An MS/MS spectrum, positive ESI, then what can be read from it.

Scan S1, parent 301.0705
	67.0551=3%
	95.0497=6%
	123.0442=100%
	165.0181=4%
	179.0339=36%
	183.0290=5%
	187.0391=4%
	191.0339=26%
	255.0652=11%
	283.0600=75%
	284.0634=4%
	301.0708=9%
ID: Composition C16H13O6+; not identified further. Confidence 0.99. Collision energy 27.5.
Assigned peaks: m/z 301.0708 C16H13O6+ (precursor); m/z 283.0600 C16H11O5+ loss of H2O; m/z 255.0652 C15H11O4+ loss of CH2O2; m/z 191.0339 C10H7O4+; m/z 183.0290 C8H7O5+; m/z 179.0339 C9H7O4+; m/z 165.0181 C8H5O4+; m/z 123.0442 C7H7O2+; m/z 95.0497 C6H7O+

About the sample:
Source given for the study: Ormosia hosiei
MS platform: Q Exactive
Data set: Reference metabolome of Ormosia hosiei, several tissues, redundant spectra removed
